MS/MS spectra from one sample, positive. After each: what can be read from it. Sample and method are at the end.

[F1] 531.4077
++++ [> 50 %]: m/z 105.0002 [C3H5O2S+]
+++ [20–50 %]: m/z 345.2115 [C18H33O4S+]
++ [5–20 %]: m/z 85.1026 [C6H13+] / 123.0142 / 169.1957 [C12H25+] / 177.0215 [C6H9O4S+] / 273.1860 [C18H25O2+] / 291.2002 / 363.2188 [C18H35O5S+]
+ [≤ 5 %]: m/z 106.9851 / 111.1155 / 189.0388 / 226.9485 / 346.2161
[M+H]+ of C30H58O5S; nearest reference C(CCCCCC(O)CCCCC)OC(=O)CCSCCC(=O)OCCCCCCCCCCCC, or a close isomer. Chain, branch and double-bond positions are not determined. tR 500 s.

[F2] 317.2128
++++ [> 50 %]: m/z 91.0547 [C7H7+] / 133.0665 [C9H9O+]
+++ [20–50 %]: m/z 79.0526 / 81.0709 [C6H9+] / 93.0694 [C7H9+] / 103.0550 [C8H7+] / 119.0877 [C9H11+] / 129.0712 [C10H9+] / 141.0720 [C11H9+] / 145.0627 / 147.0794 / 183.1216 / 185.0985 [C13H13O+] / 271.2102 [C19H27O+]
Composition C20H29O3+; not identified further. (p = 0.99). tR 292 s.

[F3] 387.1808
++++ [> 50 %]: m/z 105.0701 [C8H9+]
+++ [20–50 %]: m/z 93.0697 [C7H9+] / 121.0650 [C8H9O+]
++ [5–20 %]: m/z 85.0309 / 91.0556 [C7H7+] / 119.0493 [C8H7O+]
+ [≤ 5 %]: m/z 81.0328 / 83.0490 / 84.0530 / 93.0442 / 97.9583 / 104.0600 / 106.0783 / 147.0650
Ion C22H27O6+, likely [M+H]+ of C22H26O6; structure open. (p = 0.91). tR 234 s.
Ranked candidates for C22H26O6 [M+H]+: Cc1ccc(C2OC3COC(c4ccc(C)cc4)OC3C(C(O)CO)O2)cc1 0.51 | Cc1ccc(C2OCC(C3OC(c4ccc(C)cc4)OC3C(O)CO)O2)cc1 0.05 | Cc1ccc(C2OCC(C(O)C(O)C3COC(c4ccc(C)cc4)O3)O2)cc1 0.04 | not listed 0.40

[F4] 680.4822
++++ [> 50 %]: m/z 439.2056 [C26H32O4P+] / 495.2682 [C30H40O4P+] / 607.3947 [C38H56O4P+] / 663.4562 [C42H64O4P+]
+++ [20–50 %]: m/z 327.0787 [C18H16O4P+] / 383.1418 [C22H24O4P+] / 496.2721 / 551.3310 [C34H48O4P+] / 608.4000 / 664.4585
++ [5–20 %]: m/z 251.0482 / 384.1459 / 440.2064 / 552.3357
Composition C42H67NO4P+; not identified further. (p = 0.94). tR 584 s.

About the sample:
MS platform: Maxis II HD
Material: eicosanoid lipid standards
Run type: standard
Study: Eicosanoid lipid standards collected on the Maxis HD qTOF in positive and negative ionisation mode
MassIVE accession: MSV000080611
